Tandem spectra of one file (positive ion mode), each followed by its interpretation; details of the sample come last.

{"title": 1, "precursor_mz": 144.1022, "z": "1+", "mzs": [58.065, 58.943, 69.034, 71.049, 84.031, 84.045, 84.080, 84.960, 88.039, 98.060, 98.096, 116.972, 117.980, 126.091, 134.112, 144.102], "intensities": [80, 106, 198, 39, 38, 66, 47, 63, 76, 159, 103, 348, 137, 1000, 42, 319], "annotation": ["C3H8N+ (C4H6O2 lost)", "", "C4H5O+ (C3H9NO lost)", "", "", "C4H6NO+ (C3H8O lost)", "C5H10N+ (C2H4O2 lost)", "", "C3H6NO2+ (C4H8 lost)", "C5H8NO+ (C2H6O lost)", "C6H12N+ (CH2O2 lost)", "", "", "C7H12NO+ (H2O lost)", "", "C7H14NO2+ precursor"]}
Assignment: The ion is C7H14NO2+. RT = 2.1 min

{"title": 2, "precursor_mz": 148.0756, "z": "1+", "mzs": [53.969, 55.018, 58.065, 60.081, 63.937, 80.050, 89.940, 91.054, 93.070, 95.049, 102.091, 103.054, 107.906, 120.081, 121.065, 130.065, 133.052, 148.076], "intensities": [59, 103, 109, 84, 64, 94, 103, 167, 117, 91, 264, 204, 140, 346, 573, 337, 386, 1000], "annotation": ["", "C3H3O+ (C6H7N lost)", "", "", "", "C5H6N+ (C4H4O lost)", "", "C7H7+ (C2H3NO lost)", "C7H9+ (C2HNO lost)", "C6H7O+ (C3H3N lost)", "", "C8H7+ (CH3NO lost)", "", "C8H10N+ (CO lost)", "C8H9O+ (HCN lost)", "C9H8N+ (H2O lost)", "C8H7NO+•", "C9H10NO+ precursor"]}
Assignment: The ion is C9H10NO+. May be an in-source fragment. RT = 2.6 min

{"title": 3, "precursor_mz": 402.2123, "z": "1+", "mzs": [121.065, 148.076, 166.086, 384.203, 402.212], "intensities": [103, 1000, 183, 240, 193], "annotation": ["C8H9O+", "C9H10NO+", "C9H12NO2+", "", "C19H32NO8+ precursor"]}
Assignment: Likely formula C19H31NO8 ([M+H]+, ion C19H32NO8+). Class: Organooxygen compounds. RT = 2.8 min.
Candidates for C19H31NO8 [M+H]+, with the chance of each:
CC(C)(C)NCC(O)c1ccc(O)c(COC2OC(CO)C(O)C(O)C2O)c1 (in silico) (0.07)
CC(C)(C)NCC(O)c1ccc(OC2OC(CO)C(O)C(O)C2O)c(CO)c1 (in silico) (0.06)
not listed (0.87)

{"title": 4, "precursor_mz": 569.2543, "z": "1+", "mzs": [70.065, 84.044, 86.097, 110.071, 130.050, 151.048, 238.846, 257.246, 323.169, 369.174, 452.216, 498.217, 569.254], "intensities": [426, 142, 48, 66, 45, 58, 53, 58, 90, 90, 69, 104, 1000], "annotation": ["C4H8N+", "C4H6NO+", "C5H12N+", "C5H8N3+", "C5H8NO3+", "C5H8N2NaO2+", "", "", "", "", "", "C19H33N5NaO9+ (C3H5NO lost)", "C22H38N6NaO10+ precursor"]}
Assignment: Likely formula C22H38N6O10 ([M+Na]+, ion C22H38N6NaO10+). Class: Carboxylic acids and derivatives. Another ion of the same compound would help confirm this. RT = 3.0 min

{"title": 5, "precursor_mz": 259.1079, "z": "1+", "mzs": [88.039, 101.971, 117.070, 130.065, 142.065, 144.081, 165.202, 170.060, 203.128, 217.098, 259.108], "intensities": [187, 30, 45, 292, 50, 1000, 31, 279, 31, 35, 348], "annotation": ["C3H6NO2+", "", "C9H9+", "C9H8N+", "C10H8N+", "C10H10N+", "", "C11H8NO+ (C3H7NO2 lost)", "", "", "C14H15N2O3+ precursor"]}
Assignment: The ion is C14H15N2O3+. RT = 3.1 min

{"title": 6, "precursor_mz": 330.1661, "z": "1+", "mzs": [60.045, 84.044, 86.096, 88.039, 106.050, 113.071, 129.066, 141.065, 152.107, 197.128, 225.123, 312.155], "intensities": [511, 498, 941, 123, 1000, 37, 78, 41, 30, 418, 119, 120], "annotation": ["C2H6NO+", "C4H6NO+", "C5H12N+", "C3H6NO2+", "C3H8NO3+", "", "C5H9N2O2+", "C6H9N2O2+", "", "C10H17N2O2+", "C11H17N2O3+", "C14H22N3O5+ (H2O lost)"]}
Assignment: The ion is C14H24N3O6+. Class: Carboxylic acids and derivatives. RT = 3.4 min.
Candidates, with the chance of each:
Glu-Leu-Ser, CC(C)CC(NC(=O)C(N)CCC(=O)O)C(=O)NC(CO)C(=O)O as [M+H-H2O]+ (0.12)
CC(C)CC(NC(=O)C1CCC(=O)N1)C(=O)NC(CO)C(=O)O as [M+H]+ (in silico) (0.07)
Glu-Ile-Ser, CCC(C)C(NC(=O)C(N)CCC(=O)O)C(=O)NC(CO)C(=O)O as [M+H-H2O]+ (0.04)
not listed (0.77)

{"title": 7, "precursor_mz": 283.1751, "z": "1+", "mzs": [89.060, 133.086, 177.112, 256.998, 283.175], "intensities": [1000, 415, 140, 67, 169], "annotation": ["C4H9O2+ (piece *CCOCCO)", "C6H13O3+ (piece *CCOCCOCCO)", "C8H17O4+ (piece *CCOCCOCCOCCO)", "", "C12H27O7+ precursor"]}
Assignment: Best structure, with high confidence: Hexaethylene glycol, OCCOCCOCCOCCOCCOCCO (C12H26O7, [M+H]+). Class: Organooxygen compounds. RT = 3.5 min.
Candidates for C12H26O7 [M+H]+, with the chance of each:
Hexaethylene glycol, OCCOCCOCCOCCOCCOCCO (0.94)
not listed (0.06)

{"title": 8, "precursor_mz": 612.4079, "z": "1+", "mzs": [70.065, 84.044, 84.081, 86.096, 107.117, 111.840, 129.102, 130.086, 139.087, 147.113, 152.143, 197.165, 207.146, 222.124, 240.133, 260.197, 325.224, 335.208, 353.219, 466.301, 511.111, 612.407], "intensities": [56, 55, 804, 404, 44, 44, 740, 150, 52, 114, 69, 61, 47, 92, 149, 64, 69, 105, 117, 65, 53, 1000], "annotation": ["C4H8N+", "C4H6NO+", "C5H10N+", "C5H12N+", "", "", "C6H13N2O+", "C6H12NO2+", "C7H11N2O+", "C6H15N2O2+", "C10H18N+", "C11H21N2O+", "", "C11H16N3O2+", "C9H16N6O2+•", "C12H26N3O3+", "C16H29N4O3+", "C17H27N4O3+", "C17H29N4O4+", "C23H40N5O5+", "", "C29H54N7O7+ precursor"]}
Assignment: Likely formula C29H53N7O7 ([M+H]+, ion C29H54N7O7+). Class: Polypeptides. RT = 3.5 min

{"title": 9, "precursor_mz": 888.3721, "z": "1+", "mzs": [60.045, 70.065, 84.081, 86.096, 87.055, 91.054, 115.050, 119.049, 136.076, 157.061, 167.045, 174.087, 185.056, 202.082, 249.160, 320.125, 365.145, 411.151, 450.235, 478.230, 524.232, 641.291], "intensities": [286, 63, 64, 190, 77, 85, 212, 76, 1000, 222, 90, 65, 146, 612, 58, 53, 419, 131, 55, 287, 62, 116], "annotation": ["C2H6NO+", "C4H8N+", "C5H10N+", "C5H12N+", "C3H7N2O+", "C7H7+", "C4H7N2O2+", "C8H7O+", "C8H10NO+", "C6H9N2O3+", "C7H7N2O3+", "C6H12N3O3+", "C7H9N2O4+", "C7H12N3O4+", "C14H21N2O2+", "", "", "", "", "", "", ""]}
Assignment: Likely formula C39H53N9O15 ([M+H]+, ion C39H54N9O15+). Class: Peptidomimetics. RT = 3.6 min

{"title": 10, "precursor_mz": 557.3657, "z": "1+", "mzs": [60.045, 70.065, 84.081, 86.096, 87.055, 101.107, 129.102, 173.128, 201.123, 242.185, 244.167, 314.205, 323.930, 345.310, 345.424, 557.365], "intensities": [68, 66, 538, 478, 46, 45, 1000, 429, 158, 178, 79, 70, 38, 45, 37, 444], "annotation": ["C2H6NO+", "C4H8N+", "C5H10N+", "C5H12N+", "C3H7N2O+", "C5H13N2+", "C6H13N2O+", "C8H17N2O2+", "C9H17N2O3+", "C12H24N3O2+", "", "", "", "C19H41N2O3+", "", "C26H49N6O7+ precursor"]}
Assignment: Likely formula C26H48N6O7 ([M+H]+, ion C26H49N6O7+). RT = 3.7 min

{"title": 11, "precursor_mz": 318.2024, "z": "1+", "mzs": [55.055, 60.045, 72.081, 86.096, 132.102, 159.113, 163.826, 173.128, 183.830, 187.108, 219.134, 234.270, 318.202], "intensities": [47, 218, 1000, 195, 188, 165, 43, 94, 42, 323, 384, 38, 71], "annotation": ["C4H7+", "C2H6NO+", "C4H10N+", "C5H12N+", "C6H14NO2+", "C7H15N2O2+", "", "C8H17N2O2+", "", "C8H15N2O3+", "C9H19N2O4+ (C5H9NO lost)", "", "C14H28N3O5+ precursor"]}
Assignment: Likely formula C14H27N3O5 ([M+H]+, ion C14H28N3O5+). Class: Polypeptides. RT = 3.7 min.
Candidates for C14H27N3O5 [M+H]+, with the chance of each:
Val-Ser-Leu, CC(C)CC(NC(=O)C(CO)NC(=O)C(N)C(C)C)C(=O)O (0.30)
Val-Ser-Ile, CCC(C)C(NC(=O)C(CO)NC(=O)C(N)C(C)C)C(=O)O (0.09)
not listed (0.61)

{"title": 12, "precursor_mz": 614.3658, "z": "1+", "mzs": [70.065, 84.081, 86.096, 97.076, 125.071, 129.102, 130.065, 132.081, 144.081, 159.092, 170.060, 256.144, 259.107, 276.134, 284.139, 373.186, 614.365], "intensities": [721, 281, 34, 36, 323, 365, 47, 53, 93, 286, 39, 203, 216, 114, 231, 1000, 465], "annotation": ["C4H8N+", "C5H10N+", "", "", "C6H9N2O+", "C6H13N2O+", "C9H8N+", "C9H10N+", "C10H10N+", "C10H11N2+", "", "C15H18N3O+", "C14H15N2O3+", "C14H18N3O3+", "C16H18N3O2+", "C19H25N4O4+", "C31H48N7O6+ precursor"]}
Assignment: Likely formula C31H47N7O6 ([M+H]+, ion C31H48N7O6+). Class: Polypeptides. RT = 3.8 min

{"title": 13, "precursor_mz": 484.3132, "z": "1+", "mzs": [84.044, 84.081, 86.096, 111.092, 129.102, 139.086, 222.123, 240.133, 245.186, 270.181, 325.223, 335.207, 353.217, 466.300, 484.313], "intensities": [78, 896, 472, 44, 1000, 92, 129, 285, 101, 48, 43, 162, 250, 44, 646], "annotation": ["C4H6NO+", "C5H10N+", "C5H12N+", "C6H11N2+", "C6H13N2O+", "C7H11N2O+", "C11H16N3O2+", "C11H18N3O3+", "C12H25N2O3+", "C13H24N3O3+", "C16H29N4O3+", "C17H27N4O3+", "C17H29N4O4+", "", "C23H42N5O6+ precursor"]}
Assignment: The ion is C23H42N5O6+. Class: Polypeptides. RT = 4.1 min

{"title": 14, "precursor_mz": 656.4130, "z": "1+", "mzs": [59.932, 70.065, 84.081, 86.096, 98.948, 103.955, 129.102, 295.853, 302.150, 385.855, 456.727, 656.409], "intensities": [64, 674, 584, 308, 73, 70, 1000, 78, 272, 69, 77, 342], "annotation": ["", "C4H8N+", "C5H10N+", "C5H12N+", "", "", "C6H13N2O+", "", "C16H20N3O3+", "", "", "C34H54N7O6+ precursor"]}
Assignment: Likely formula C34H53N7O6 ([M+H]+, ion C34H54N7O6+). Class: Polypeptides. RT = 4.1 min

{"title": 15, "precursor_mz": 696.4050, "z": "1+", "mzs": [60.045, 70.065, 84.044, 86.096, 112.087, 115.087, 116.070, 140.082, 158.093, 173.129, 175.119, 197.128, 225.123, 255.145, 272.171, 312.156, 696.403], "intensities": [202, 785, 43, 708, 74, 97, 49, 94, 68, 30, 92, 55, 40, 137, 34, 46, 1000], "annotation": ["C2H6NO+", "C4H8N+", "C4H6NO+", "C5H12N+", "C5H10N3+", "C5H11N2O+", "C5H10NO2+", "C6H10N3O+", "C6H12N3O2+", "", "C6H15N4O2+", "C10H17N2O2+", "C11H17N2O3+", "C11H19N4O3+", "C11H22N5O3+", "", "C31H54N9O9+ precursor"]}
Assignment: The ion is C31H54N9O9+. Class: Polypeptides. RT = 4.2 min

{"title": 16, "precursor_mz": 669.2889, "z": "1+", "mzs": [70.065, 74.060, 84.044, 84.081, 98.060, 119.049, 120.081, 127.087, 129.066, 136.076, 166.086, 173.092, 219.150, 230.114, 237.123, 240.098, 265.118, 267.134, 403.161, 486.195, 504.208, 651.276], "intensities": [860, 158, 407, 73, 100, 94, 183, 81, 188, 1000, 89, 275, 65, 100, 85, 83, 108, 207, 117, 90, 177, 77], "annotation": ["C4H8N+", "C3H8NO+", "C4H6NO+", "C5H10N+", "C5H8NO+", "C8H7O+", "C8H10N+", "C6H11N2O+", "C5H9N2O2+", "C8H10NO+", "C9H12NO2+", "C7H13N2O3+", "", "C9H16N3O4+", "C12H17N2O3+", "C10H14N3O4+", "C13H17N2O4+", "", "", "", "C23H30N5O8+", "C32H39N6O9+ (H2O lost)"]}
Assignment: Likely formula C32H40N6O10 ([M+H]+, ion C32H41N6O10+). Class: Polypeptides. RT = 4.2 min.
Candidates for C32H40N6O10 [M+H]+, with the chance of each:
CC(O)C(NC(=O)C(Cc1ccc(O)cc1)NC(=O)C(CCC(N)=O)NC(=O)C1CCC(=O)N1)C(=O)NC(Cc1ccccc1)C(=O)O (in silico) (0.17)
NC(=O)CCC(NC(=O)C1CCC(=O)N1)C(=O)NC(Cc1ccc(O)cc1)C(=O)NC(CCO)C(=O)NC(Cc1ccccc1)C(=O)O (in silico) (0.03)
not listed (0.80)

{"title": 17, "precursor_mz": 608.3854, "z": "1+", "mzs": [70.065, 87.044, 89.060, 102.932, 133.086, 177.112, 317.127, 591.360], "intensities": [51, 121, 1000, 45, 521, 161, 64, 95], "annotation": ["", "C4H7O2+", "C4H9O2+", "", "C6H13O3+", "C8H17O4+", "", "C26H55O14+ (NH3 lost)"]}
Assignment: The ion is C26H58NO14+. Class: Organooxygen compounds. RT = 4.3 min

{"title": 18, "precursor_mz": 585.3615, "z": "1+", "mzs": [60.045, 70.065, 83.051, 86.096, 130.105, 143.118, 173.128, 201.123, 215.139, 258.144, 272.881, 273.142, 343.232, 371.228, 488.284, 508.282], "intensities": [78, 769, 45, 571, 49, 149, 485, 229, 1000, 219, 55, 47, 174, 135, 57, 62], "annotation": ["C2H6NO+", "C4H8N+", "", "C5H12N+", "", "C7H15N2O+", "C8H17N2O2+", "C9H17N2O3+", "C10H19N2O3+", "C11H20N3O4+", "", "", "", "C17H31N4O5+", "", ""]}
Assignment: Likely formula C27H48N6O8 ([M+H]+, ion C27H49N6O8+). Class: Polypeptides. RT = 4.5 min

{"title": 19, "precursor_mz": 445.3025, "z": "1+", "mzs": [60.045, 86.096, 87.055, 128.107, 173.128, 201.123, 245.186, 314.208], "intensities": [55, 1000, 35, 44, 471, 231, 272, 76], "annotation": ["C2H6NO+", "C5H12N+", "", "C7H14NO+", "C8H17N2O2+", "C9H17N2O3+", "C12H25N2O3+", "C15H28N3O4+"]}
Assignment: Likely formula C21H40N4O6 ([M+H]+, ion C21H41N4O6+). RT = 4.5 min

{"title": 20, "precursor_mz": 219.1383, "z": "1+", "mzs": [55.054, 56.956, 63.995, 107.049, 121.065, 127.069, 131.086, 135.044, 149.060, 149.096, 163.075, 164.083, 177.091, 219.138], "intensities": [96, 44, 50, 62, 112, 62, 82, 135, 145, 61, 113, 247, 1000, 694], "annotation": ["C4H7+", "", "", "C7H7O+", "C8H9O+ (C6H10O lost)", "", "C10H11+ (C4H8O2 lost)", "C8H7O2+ (C6H12 lost)", "C9H9O2+ (C5H10 lost)", "C10H13O+ (C4H6O lost)", "C10H11O2+ (C4H8 lost)", "C10H12O2+•", "C11H13O2+ (C3H6 lost)", "C14H19O2+ precursor"]}
Assignment: The ion is C14H19O2+. RT = 4.5 min.
Candidates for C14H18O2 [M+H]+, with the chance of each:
2,2,7,7-tetramethyl-3,6-dihydrofuro[3,2-g][1]benzofuran, CC1(C)Cc2ccc3c(c2O1)OC(C)(C)C3 (0.12)
3,8-dimethyl-2,3,4,7,8,9-hexahydropyrano[2,3-g]chromene, CC1COc2cc3c(cc2C1)OCC(C)C3 (0.05)
2,2-dimethyl-7-(2-methylprop-2-enoxy)-3H-1-benzofuran, C=C(C)COc1cccc2c1OC(C)(C)C2 (0.04)
not listed (0.79)

{"title": 21, "precursor_mz": 362.2538, "z": "1+", "mzs": [55.054, 67.054, 69.070, 76.039, 79.054, 81.070, 83.085, 93.070, 95.086, 107.085, 109.101, 121.101, 123.117, 135.117, 145.101, 215.178, 233.189, 251.201, 269.211, 280.227, 308.222, 326.232], "intensities": [191, 527, 156, 1000, 234, 575, 120, 272, 656, 155, 384, 220, 100, 98, 99, 182, 252, 557, 102, 122, 368, 734], "annotation": ["C4H7+", "C5H7+", "C5H9+", "C2H6NO2+", "C6H7+", "C6H9+", "C6H11+", "C7H9+", "C7H11+", "C8H11+", "C8H13+", "C9H13+", "C9H15+", "C10H15+", "C11H13+", "C16H23+", "C16H25O+", "C16H27O2+", "C16H29O3+ (C2H7NO3 lost)", "C17H30NO2+ (CH6O4 lost)", "C18H30NO3+ (3 H2O lost)", "C18H32NO4+ (2 H2O lost)"]}
Assignment: Likely formula C18H35NO6 ([M+H]+, ion C18H36NO6+). Class: Carboxylic acids and derivatives. RT = 4.6 min.
Candidates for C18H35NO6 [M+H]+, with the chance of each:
O=C(O)CNC(=O)CCCCCCCC(O)C(O)CCCCCCO (in silico) (0.16)
not listed (0.84)

{"title": 22, "precursor_mz": 700.3635, "z": "1+", "mzs": [70.065, 86.096, 86.899, 120.081, 179.782, 215.139, 231.113, 237.850, 259.107, 271.778, 373.149, 458.239, 578.087], "intensities": [1000, 255, 39, 87, 41, 754, 96, 48, 209, 43, 126, 77, 46], "annotation": ["C4H8N+", "C5H12N+", "", "C8H10N+", "", "C10H19N2O3+", "C13H15N2O2+", "", "C14H15N2O3+", "", "C17H25O9+", "", ""]}
Assignment: Likely formula C34H49N7O9 ([M+H]+, ion C34H50N7O9+). Class: Polypeptides. RT = 5.0 min.
Candidates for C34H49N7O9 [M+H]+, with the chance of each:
CCC(C)C(NC(=O)CNC(=O)CNC(=O)C(Cc1ccccc1)NC(=O)C1CCC(=O)N1)C(=O)N1CCCC1C(=O)NC(C(=O)O)C(C)C (in silico) (0.16)
CC(C)CC(NC(=O)CNC(=O)CNC(=O)C(Cc1ccccc1)NC(=O)C1CCC(=O)N1)C(=O)N1CCCC1C(=O)NC(C(=O)O)C(C)C (in silico) (0.06)
not listed (0.78)

{"title": 23, "precursor_mz": 318.2640, "z": "1+", "mzs": [57.070, 60.045, 71.085, 73.028, 116.070, 135.926, 177.882, 270.242, 318.263], "intensities": [159, 148, 85, 1000, 167, 86, 95, 103, 917], "annotation": ["C4H9+", "C2H6NO+", "C5H11+", "C3H5O2+", "C5H10NO2+", "", "", "C16H32NO2+ (CH4O2 lost)", "C17H36NO4+ precursor"]}
Assignment: Tentative composition C17H36NO4+. RT = 6.1 min

{"title": 24, "precursor_mz": 249.2055, "z": "1+", "mzs": [57.070, 59.049, 91.054, 99.044, 115.112, 176.114], "intensities": [167, 1000, 60, 303, 107, 66], "annotation": ["C4H9+", "C3H7O+", "C7H7+", "C5H7O2+", "C7H15O+", ""]}
Assignment: Likely formula C13H28O4 ([M+H]+, ion C13H29O4+). Class: Organooxygen compounds. RT = 6.2 min.
Candidates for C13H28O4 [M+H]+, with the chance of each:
Tri(propylene glycol) butyl ether, CCCCOCC(C)OCC(C)OCC(C)O (0.11)
2-[2-(2-butoxypropoxy)propoxy]propan-1-ol, CCCCOC(C)COC(C)COC(C)CO (0.04)
3-[3-(3-butoxypropoxy)propoxy]propan-1-ol, CCCCOCCCOCCCOCCCO (0.03)
not listed (0.82)

{"title": 25, "precursor_mz": 440.2771, "z": "1+", "mzs": [60.081, 86.096, 104.107, 125.000, 184.073, 422.265, 440.276], "intensities": [121, 490, 1000, 184, 1000, 107, 550], "annotation": ["C3H10N+", "C5H12N+", "C5H14NO+", "C2H6O4P+", "C5H15NO4P+", "C20H41NO6P+ (H2O lost)", "C20H43NO7P+ precursor"]}
Assignment: Fragments are those of a lysophosphatidylcholine. Mass fits LPC 12:0, C20H42NO7P, as [M+H]+. RT = 6.3 min

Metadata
Organism or sample type: Homo sapiens
Instrument: Q Exactive
Clinical group: cystic fibrosis
Treatment: after Trikafta
Study: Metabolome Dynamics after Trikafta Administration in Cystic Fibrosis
Tags: Cystic fibrosis, TRIKAFTA
